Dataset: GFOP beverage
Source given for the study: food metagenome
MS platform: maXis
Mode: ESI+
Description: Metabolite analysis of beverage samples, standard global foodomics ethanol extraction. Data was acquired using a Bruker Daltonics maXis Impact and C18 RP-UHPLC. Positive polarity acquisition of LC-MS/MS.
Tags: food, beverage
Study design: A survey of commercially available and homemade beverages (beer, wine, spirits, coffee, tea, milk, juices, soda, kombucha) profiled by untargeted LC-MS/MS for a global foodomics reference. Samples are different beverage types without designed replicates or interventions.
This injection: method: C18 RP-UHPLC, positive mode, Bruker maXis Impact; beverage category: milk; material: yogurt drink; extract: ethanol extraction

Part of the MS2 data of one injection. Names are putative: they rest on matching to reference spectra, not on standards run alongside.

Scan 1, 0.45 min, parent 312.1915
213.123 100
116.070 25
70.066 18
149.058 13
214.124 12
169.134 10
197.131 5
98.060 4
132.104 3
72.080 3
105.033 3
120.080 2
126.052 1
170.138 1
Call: Formula C15H25N3O4, ion [M+H]+. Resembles Val-pro-pro (N1(C(=O)C(N)C(C)C)CCCC1C(=O)N1CCCC1C(=O)O) but not peak for peak; possibly an isomer.
Peaks: m/z 213.123 C10H17N2O3+ (C5H9NO lost) | m/z 169.134 C9H17N2O+ | m/z 116.070 C5H10NO2+ | m/z 72.080 C4H10N+ | m/z 70.066 C4H8N+

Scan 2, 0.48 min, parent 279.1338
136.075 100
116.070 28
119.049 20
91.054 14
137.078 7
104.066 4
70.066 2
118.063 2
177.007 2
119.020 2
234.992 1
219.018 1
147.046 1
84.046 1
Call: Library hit: tyrosyl-proline; C14H18N2O4; [M+H]+; NC(Cc1ccc(O)cc1)C(=O)N1CCCC1C(=O)O. No standard was run, so an isomer is possible.
Peaks: m/z 136.075 C8H10NO+ tyrosine immonium | m/z 119.049 C8H7O+ | m/z 116.070 C5H10NO2+ | m/z 91.054 C7H7+ benzyl/tropylium

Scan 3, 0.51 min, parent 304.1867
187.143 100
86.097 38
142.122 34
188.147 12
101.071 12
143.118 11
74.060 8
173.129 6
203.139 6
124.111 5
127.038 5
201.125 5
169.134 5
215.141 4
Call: Ion C13H26N3O5+, likely [M+H]+ of C13H25N3O5; structure open.
Candidates for C13H25N3O5 [M+H]+, with the chance of each: Thr-Ile-Ala, CCC(C)C(NC(=O)C(N)C(C)O)C(=O)NC(C)C(=O)O (0.15) | Thr-Leu-Ala, CC(C)CC(NC(=O)C(N)C(C)O)C(=O)NC(C)C(=O)O (0.08) | other (0.77)
Peaks: m/z 203.139 C9H19N2O3+ | m/z 187.143 C9H19N2O2+ | m/z 143.118 C7H15N2O+ | m/z 142.122 C8H16NO+ | m/z 127.038 C6H7O3+ | m/z 124.111 C8H14N+ | m/z 101.071 C4H9N2O+ | m/z 86.097 C5H12N+ | m/z 74.060 C3H8NO+

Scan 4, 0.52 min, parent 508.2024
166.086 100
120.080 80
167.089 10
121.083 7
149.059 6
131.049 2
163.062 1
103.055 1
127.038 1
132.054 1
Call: No annotation.

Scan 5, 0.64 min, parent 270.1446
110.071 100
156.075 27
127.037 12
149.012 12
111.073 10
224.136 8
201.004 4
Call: Ion C12H20N3O4+, likely [M+H]+ of C12H19N3O4; structure open.
Candidates for C12H19N3O4 [M+H]+, with the chance of each: O=C(CCCCCO)NC(Cc1cnc[nH]1)C(=O)O (in silico) (0.16) | other (0.84)
Peaks: m/z 156.075 C6H10N3O2+ | m/z 127.037 C4H5N3O2+• | m/z 110.071 C5H8N3+

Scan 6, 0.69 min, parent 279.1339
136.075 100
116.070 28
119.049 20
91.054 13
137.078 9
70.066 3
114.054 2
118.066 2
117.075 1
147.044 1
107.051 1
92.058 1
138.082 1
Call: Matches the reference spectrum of tyrosyl-proline. Formula C14H18N2O4, ion [M+H]+, structure NC(Cc1ccc(O)cc1)C(=O)N1CCCC1C(=O)O. Regioisomers cannot be ruled out by MS2.
Peaks: m/z 147.044 C9H7O2+ | m/z 136.075 C8H10NO+ tyrosine immonium | m/z 119.049 C8H7O+ | m/z 116.070 C5H10NO2+ | m/z 114.054 C5H8NO2+ | m/z 91.054 C7H7+ benzyl/tropylium | m/z 70.066 C4H8N+ pyrrolinium (proline/pyrrolidine immonium)

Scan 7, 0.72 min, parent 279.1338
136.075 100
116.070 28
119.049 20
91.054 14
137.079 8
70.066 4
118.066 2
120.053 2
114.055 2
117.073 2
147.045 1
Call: tyrosyl-proline, C14H18N2O4, [M+H]+, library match (level 2). SMILES c1(O)ccc(CC(N)C(=O)N2CCCC2C(=O)O)cc1.
Peaks: m/z 136.075 C8H10NO+ tyrosine immonium | m/z 119.049 C8H7O+ | m/z 118.066 C8H8N+ | m/z 116.070 C5H10NO2+ | m/z 114.055 C5H8NO2+ | m/z 91.054 C7H7+ benzyl/tropylium

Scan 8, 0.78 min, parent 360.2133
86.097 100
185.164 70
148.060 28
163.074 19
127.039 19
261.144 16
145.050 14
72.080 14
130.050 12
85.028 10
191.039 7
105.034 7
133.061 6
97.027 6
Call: Ion C16H30N3O6+, likely [M+H]+ of C16H29N3O6; structure open.
Candidates for C16H29N3O6 [M+H]+, with the chance of each: Val-Leu-Glu, CC(C)CC(NC(=O)C(N)C(C)C)C(=O)NC(CCC(=O)O)C(=O)O (0.12) | other (0.88)
Peaks: m/z 261.144 C11H21N2O5+ (C5H9NO lost) | m/z 185.164 C10H21N2O+ | m/z 148.060 C5H10NO4+ | m/z 145.050 C6H9O4+ | m/z 133.061 C4H9N2O3+ | m/z 130.050 C5H8NO3+ | m/z 127.039 C6H7O3+ | m/z 105.034 C7H5O+ | m/z 97.027 C5H5O2+ | m/z 86.097 C5H12N+ | m/z 85.028 C4H5O2+ | m/z 72.080 C4H10N+

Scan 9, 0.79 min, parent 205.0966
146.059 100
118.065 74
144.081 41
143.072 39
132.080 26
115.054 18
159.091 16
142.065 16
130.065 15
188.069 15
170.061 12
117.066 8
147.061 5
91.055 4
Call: Putatively Tryptophan (C11H12N2O2, [M+H]+): NC(Cc1c[nH]c2ccccc12)C(=O)O.
Peaks: m/z 188.069 C11H10NO2+ (NH3 lost) | m/z 159.091 C10H11N2+ tryptophan immonium | m/z 146.059 C9H8NO+ (C2H5NO lost) | m/z 144.081 C10H10N+ (CH3NO2 lost) | m/z 143.072 C10H9N+• | m/z 142.065 C10H8N+ (CH5NO2 lost) | m/z 132.080 C9H10N+ (C2H3NO2 lost) | m/z 130.065 C9H8N+ indolylmethyl (quinolinium) | m/z 118.065 C8H8N+ (C3H5NO2 lost) | m/z 117.066 C4H9N2O2+ (C7H4 lost) | m/z 115.054 C9H7+ (C2H6N2O2 lost) | m/z 91.055 C7H7+

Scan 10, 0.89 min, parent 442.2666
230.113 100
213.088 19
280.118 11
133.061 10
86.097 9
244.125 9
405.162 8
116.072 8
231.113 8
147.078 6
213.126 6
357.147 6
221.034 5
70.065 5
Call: Ion C20H36N5O6+, likely [M+H]+ of C20H35N5O6; structure open.
Candidates for C20H35N5O6 [M+H]+, with the chance of each: CCC(C)C(N)C(=O)NC(C(=O)N1CCCC1C(=O)NC(CC(N)=O)C(=O)O)C(C)C (in silico) (0.10) | CC(C)CC(N)C(=O)NC(C(=O)N1CCCC1C(=O)NC(CC(N)=O)C(=O)O)C(C)C (in silico) (0.07) | other (0.83)
Peaks: m/z 280.118 C14H18NO5+ | m/z 244.125 C5H18N5O6+ | m/z 231.113 C13H15N2O2+ | m/z 230.113 C9H16N3O4+ | m/z 213.126 C15H17O+ | m/z 213.088 C12H11N3O+• | m/z 133.061 C4H9N2O3+ | m/z 86.097 C5H12N+ | m/z 70.065 C4H8N+

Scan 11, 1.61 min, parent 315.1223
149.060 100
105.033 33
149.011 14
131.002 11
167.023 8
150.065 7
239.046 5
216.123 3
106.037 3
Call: Diethylene glycol dibenzoate, O=C(OCCOCCOC(=O)c1ccccc1)c1ccccc1 or a close isomer (C18H18O5, [M+H]+).
Candidates for C18H18O5 [M+H]+, with the chance of each: Diethylene glycol dibenzoate, O=C(OCCOCCOC(=O)c1ccccc1)c1ccccc1 (0.41) | other (0.59)
Peaks: m/z 149.060 C9H9O2+ | m/z 105.033 C7H5O+

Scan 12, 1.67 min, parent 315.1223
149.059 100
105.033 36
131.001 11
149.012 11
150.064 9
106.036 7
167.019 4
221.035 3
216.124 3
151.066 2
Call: Diethylene glycol dibenzoate, O=C(OCCOCCOC(=O)c1ccccc1)c1ccccc1 or a close isomer (C18H18O5, [M+H]+).
Candidates for C18H18O5 [M+H]+, with the chance of each: Diethylene glycol dibenzoate, O=C(OCCOCCOC(=O)c1ccccc1)c1ccccc1 (0.41) | other (0.59)
Peaks: m/z 149.059 C9H9O2+ | m/z 105.033 C7H5O+

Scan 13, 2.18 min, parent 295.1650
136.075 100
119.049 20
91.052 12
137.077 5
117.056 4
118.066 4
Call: H-Tyr-Leu-OH, CC(C)CC(NC(=O)C(N)Cc1ccc(O)cc1)C(=O)O or a close isomer (C15H22N2O4, [M+H]+). Class: Carboxylic acids and derivatives.
Candidates for C15H22N2O4 [M+H]+, with the chance of each: H-Tyr-Leu-OH, CC(C)CC(NC(=O)C(N)Cc1ccc(O)cc1)C(=O)O (0.41) | H-Tyr-Ile-OH, CCC(C)C(NC(=O)C(N)Cc1ccc(O)cc1)C(=O)O (0.09) | other (0.50)
Peaks: m/z 136.075 C8H10NO+ | m/z 119.049 C8H7O+

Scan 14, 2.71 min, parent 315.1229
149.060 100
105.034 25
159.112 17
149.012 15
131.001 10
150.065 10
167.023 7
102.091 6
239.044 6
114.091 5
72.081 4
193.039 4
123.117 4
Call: Diethylene glycol dibenzoate, O=C(OCCOCCOC(=O)c1ccccc1)c1ccccc1 or a close isomer (C18H18O5, [M+H]+).
Candidates for C18H18O5 [M+H]+, with the chance of each: Diethylene glycol dibenzoate, O=C(OCCOCCOC(=O)c1ccccc1)c1ccccc1 (0.41) | other (0.59)
Peaks: m/z 149.060 C9H9O2+ | m/z 105.034 C7H5O+

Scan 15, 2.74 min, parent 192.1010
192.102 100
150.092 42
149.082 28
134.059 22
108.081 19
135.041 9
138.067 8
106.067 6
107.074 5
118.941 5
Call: Composition C11H14NO2+; not identified further.
Peaks: m/z 192.102 C11H14NO2+ (precursor) | m/z 150.092 C9H12NO+ (C2H2O lost) | m/z 149.082 C9H11NO+• | m/z 138.067 C8H10O2+• | m/z 134.059 C8H8NO+ (C3H6O lost) | m/z 108.081 C7H10N+ (C4H4O2 lost)

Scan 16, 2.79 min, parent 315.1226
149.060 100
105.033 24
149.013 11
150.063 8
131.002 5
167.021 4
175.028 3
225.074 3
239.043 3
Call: Diethylene glycol dibenzoate, O=C(OCCOCCOC(=O)c1ccccc1)c1ccccc1 or a close isomer (C18H18O5, [M+H]+).
Candidates for C18H18O5 [M+H]+, with the chance of each: Diethylene glycol dibenzoate, O=C(OCCOCCOC(=O)c1ccccc1)c1ccccc1 (0.41) | other (0.59)
Peaks: m/z 149.060 C9H9O2+ | m/z 105.033 C7H5O+

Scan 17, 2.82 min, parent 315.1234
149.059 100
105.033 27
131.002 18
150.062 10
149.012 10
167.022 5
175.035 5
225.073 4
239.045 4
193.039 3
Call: Diethylene glycol dibenzoate, O=C(OCCOCCOC(=O)c1ccccc1)c1ccccc1 or a close isomer (C18H18O5, [M+H]+).
Candidates for C18H18O5 [M+H]+, with the chance of each: Diethylene glycol dibenzoate, O=C(OCCOCCOC(=O)c1ccccc1)c1ccccc1 (0.41) | other (0.59)
Peaks: m/z 149.059 C9H9O2+ | m/z 105.033 C7H5O+

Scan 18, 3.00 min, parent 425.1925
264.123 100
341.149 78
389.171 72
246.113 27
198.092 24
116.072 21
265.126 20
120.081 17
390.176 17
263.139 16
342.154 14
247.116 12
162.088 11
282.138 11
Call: Ion C20H29N2O8+, likely [M+H]+ of C20H28N2O8; structure open. Class: Carboxylic acids and derivatives.
Candidates for C20H28N2O8 [M+H]+, with the chance of each: O=C(CNC(Cc1ccccc1)C(=O)N1CCCC1C(=O)O)C(O)C(O)C(O)CO (in silico) (0.19) | O=C(O)C1CCCN1C(=O)C(Cc1ccccc1)NCC1(O)OC(CO)C(O)C1O (in silico) (0.04) | other (0.77)
Peaks: m/z 389.171 C20H25N2O6+ (2 H2O lost) | m/z 341.149 C19H21N2O4+ (CH8O4 lost) | m/z 264.123 C14H18NO4+ | m/z 263.139 C14H19N2O3+ | m/z 246.113 C14H16NO3+ | m/z 120.081 C8H10N+

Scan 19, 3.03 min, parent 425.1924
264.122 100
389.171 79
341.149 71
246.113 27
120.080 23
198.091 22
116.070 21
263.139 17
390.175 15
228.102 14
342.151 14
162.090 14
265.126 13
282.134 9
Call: Ion C20H29N2O8+, likely [M+H]+ of C20H28N2O8; structure open.
Candidates for C20H28N2O8 [M+H]+, with the chance of each: O=C(CNC(Cc1ccccc1)C(=O)N1CCCC1C(=O)O)C(O)C(O)C(O)CO (in silico) (0.19) | O=C(O)C1CCCN1C(=O)C(Cc1ccccc1)NCC1(O)OC(CO)C(O)C1O (in silico) (0.04) | other (0.77)
Peaks: m/z 389.171 C20H25N2O6+ (2 H2O lost) | m/z 341.149 C19H21N2O4+ (CH8O4 lost) | m/z 282.134 C14H20NO5+ | m/z 264.122 C14H18NO4+ | m/z 263.139 C14H19N2O3+ | m/z 246.113 C14H16NO3+ | m/z 228.102 C14H14NO2+ | m/z 198.091 C13H12NO+ | m/z 162.090 C10H12NO+ | m/z 120.080 C8H10N+ | m/z 116.070 C5H10NO2+

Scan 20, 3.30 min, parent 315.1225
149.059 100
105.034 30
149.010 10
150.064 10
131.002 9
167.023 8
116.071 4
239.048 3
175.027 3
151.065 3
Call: Diethylene glycol dibenzoate, O=C(OCCOCCOC(=O)c1ccccc1)c1ccccc1 or a close isomer (C18H18O5, [M+H]+).
Candidates for C18H18O5 [M+H]+, with the chance of each: Diethylene glycol dibenzoate, O=C(OCCOCCOC(=O)c1ccccc1)c1ccccc1 (0.41) | other (0.59)
Peaks: m/z 149.059 C9H9O2+ | m/z 105.034 C7H5O+

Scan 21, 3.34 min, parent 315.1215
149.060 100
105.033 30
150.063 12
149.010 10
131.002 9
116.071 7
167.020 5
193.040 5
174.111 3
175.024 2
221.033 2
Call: Diethylene glycol dibenzoate, O=C(OCCOCCOC(=O)c1ccccc1)c1ccccc1 or a close isomer (C18H18O5, [M+H]+).
Candidates for C18H18O5 [M+H]+, with the chance of each: Diethylene glycol dibenzoate, O=C(OCCOCCOC(=O)c1ccccc1)c1ccccc1 (0.41) | other (0.59)
Peaks: m/z 149.060 C9H9O2+ | m/z 105.033 C7H5O+

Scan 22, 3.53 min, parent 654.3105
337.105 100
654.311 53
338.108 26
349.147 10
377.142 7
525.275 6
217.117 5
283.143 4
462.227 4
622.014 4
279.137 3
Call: Unassigned.

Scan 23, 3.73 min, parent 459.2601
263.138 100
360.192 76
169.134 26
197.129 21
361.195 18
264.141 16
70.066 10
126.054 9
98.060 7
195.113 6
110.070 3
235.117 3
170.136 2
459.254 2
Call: Ion C24H35N4O5+, likely [M+H]+ of C24H34N4O5; structure open.
Candidates for C24H34N4O5 [M+H]+, with the chance of each: CC(C)C(N)C(=O)N1CCCC1C(=O)N1CCCC1C(=O)NC(Cc1ccccc1)C(=O)O (in silico) (0.22) | other (0.78)
Peaks: m/z 459.254 C24H35N4O5+ (precursor) | m/z 360.192 C19H26N3O4+ (C5H9NO lost) | m/z 263.138 C14H19N2O3+ | m/z 197.129 C10H17N2O2+ | m/z 195.113 C10H15N2O2+ | m/z 169.134 C9H17N2O+ | m/z 126.054 C6H8NO2+ | m/z 98.060 C5H8NO+ | m/z 70.066 C4H8N+

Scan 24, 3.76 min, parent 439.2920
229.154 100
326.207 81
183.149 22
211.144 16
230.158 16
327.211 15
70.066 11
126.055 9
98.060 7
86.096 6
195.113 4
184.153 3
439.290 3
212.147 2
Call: Ion C22H39N4O5+, likely [M+H]+ of C22H38N4O5; structure open.
Candidates for C22H38N4O5 [M+H]+, with the chance of each: CC(C)CC(N)C(=O)N1CCCC1C(=O)N1CCCC1C(=O)NC(CC(C)C)C(=O)O (0.13) | CCC(C)C(N)C(=O)N1CCCC1C(=O)N1CCCC1C(=O)NC(CC(C)C)C(=O)O (in silico) (0.06) | CCC(C)C(N)C(=O)N1CCCC1C(=O)N1CCCC1C(=O)NC(C(=O)O)C(C)CC (in silico) (0.05) | CCC(C)C(NC(=O)C1CCCN1C(=O)C1CCCN1C(=O)C(N)CC(C)C)C(=O)O (in silico) (0.04) | other (0.72)
Peaks: m/z 439.290 C22H39N4O5+ (precursor) | m/z 326.207 C16H28N3O4+ | m/z 229.154 C11H21N2O3+ | m/z 211.144 C11H19N2O2+ | m/z 183.149 C10H19N2O+ | m/z 126.055 C6H8NO2+ | m/z 98.060 C5H8NO+ | m/z 86.096 C5H12N+ | m/z 70.066 C4H8N+

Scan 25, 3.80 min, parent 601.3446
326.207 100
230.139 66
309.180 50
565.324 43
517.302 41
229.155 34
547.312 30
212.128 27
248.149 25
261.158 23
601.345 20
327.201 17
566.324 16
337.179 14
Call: Ion C28H49N4O10+, likely [M+H]+ of C28H48N4O10; structure open.
Peaks: m/z 601.345 C28H49N4O10+ (precursor) | m/z 565.324 C28H45N4O8+ (2 H2O lost) | m/z 547.312 C28H43N4O7+ (3 H2O lost) | m/z 326.207 C16H28N3O4+ | m/z 309.180 C16H25N2O4+ | m/z 261.158 C15H21N2O2+ | m/z 248.149 C11H22NO5+ | m/z 230.139 C11H20NO4+ | m/z 229.155 C11H21N2O3+ | m/z 212.128 C11H18NO3+

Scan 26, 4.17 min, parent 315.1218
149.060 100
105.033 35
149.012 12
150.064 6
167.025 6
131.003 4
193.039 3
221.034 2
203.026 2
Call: Diethylene glycol dibenzoate, O=C(OCCOCCOC(=O)c1ccccc1)c1ccccc1 or a close isomer (C18H18O5, [M+H]+).
Candidates for C18H18O5 [M+H]+, with the chance of each: Diethylene glycol dibenzoate, O=C(OCCOCCOC(=O)c1ccccc1)c1ccccc1 (0.41) | other (0.59)
Peaks: m/z 149.060 C9H9O2+ | m/z 105.033 C7H5O+

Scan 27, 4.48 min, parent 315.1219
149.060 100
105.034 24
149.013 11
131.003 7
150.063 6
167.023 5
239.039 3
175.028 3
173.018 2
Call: Diethylene glycol dibenzoate, O=C(OCCOCCOC(=O)c1ccccc1)c1ccccc1 or a close isomer (C18H18O5, [M+H]+).
Candidates for C18H18O5 [M+H]+, with the chance of each: Diethylene glycol dibenzoate, O=C(OCCOCCOC(=O)c1ccccc1)c1ccccc1 (0.41) | other (0.59)
Peaks: m/z 149.060 C9H9O2+ | m/z 105.034 C7H5O+

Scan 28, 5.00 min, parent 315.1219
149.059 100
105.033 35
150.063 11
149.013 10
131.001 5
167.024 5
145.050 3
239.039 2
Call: Diethylene glycol dibenzoate, O=C(OCCOCCOC(=O)c1ccccc1)c1ccccc1 or a close isomer (C18H18O5, [M+H]+).
Candidates for C18H18O5 [M+H]+, with the chance of each: Diethylene glycol dibenzoate, O=C(OCCOCCOC(=O)c1ccccc1)c1ccccc1 (0.41) | other (0.59)
Peaks: m/z 149.059 C9H9O2+ | m/z 105.033 C7H5O+

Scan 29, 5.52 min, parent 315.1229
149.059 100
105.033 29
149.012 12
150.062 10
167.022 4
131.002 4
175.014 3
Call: Diethylene glycol dibenzoate, O=C(OCCOCCOC(=O)c1ccccc1)c1ccccc1 or a close isomer (C18H18O5, [M+H]+).
Candidates for C18H18O5 [M+H]+, with the chance of each: Diethylene glycol dibenzoate, O=C(OCCOCCOC(=O)c1ccccc1)c1ccccc1 (0.41) | other (0.59)
Peaks: m/z 149.059 C9H9O2+ | m/z 105.033 C7H5O+

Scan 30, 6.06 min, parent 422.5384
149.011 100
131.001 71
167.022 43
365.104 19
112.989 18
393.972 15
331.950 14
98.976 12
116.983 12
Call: No confident match or formula.

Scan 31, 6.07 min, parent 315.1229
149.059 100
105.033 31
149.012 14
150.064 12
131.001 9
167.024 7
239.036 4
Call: Diethylene glycol dibenzoate, O=C(OCCOCCOC(=O)c1ccccc1)c1ccccc1 or a close isomer (C18H18O5, [M+H]+).
Candidates for C18H18O5 [M+H]+, with the chance of each: Diethylene glycol dibenzoate, O=C(OCCOCCOC(=O)c1ccccc1)c1ccccc1 (0.41) | other (0.59)
Peaks: m/z 149.059 C9H9O2+ | m/z 105.033 C7H5O+

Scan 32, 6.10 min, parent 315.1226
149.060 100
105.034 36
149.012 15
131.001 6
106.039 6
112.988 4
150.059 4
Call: Diethylene glycol dibenzoate, O=C(OCCOCCOC(=O)c1ccccc1)c1ccccc1 or a close isomer (C18H18O5, [M+H]+).
Candidates for C18H18O5 [M+H]+, with the chance of each: Diethylene glycol dibenzoate, O=C(OCCOCCOC(=O)c1ccccc1)c1ccccc1 (0.41) | other (0.59)
Peaks: m/z 149.060 C9H9O2+

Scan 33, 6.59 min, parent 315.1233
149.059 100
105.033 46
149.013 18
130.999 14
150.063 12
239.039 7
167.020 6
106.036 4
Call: Diethylene glycol dibenzoate, O=C(OCCOCCOC(=O)c1ccccc1)c1ccccc1 or a close isomer (C18H18O5, [M+H]+).
Candidates for C18H18O5 [M+H]+, with the chance of each: Diethylene glycol dibenzoate, O=C(OCCOCCOC(=O)c1ccccc1)c1ccccc1 (0.41) | other (0.59)
Peaks: m/z 149.059 C9H9O2+ | m/z 105.033 C7H5O+
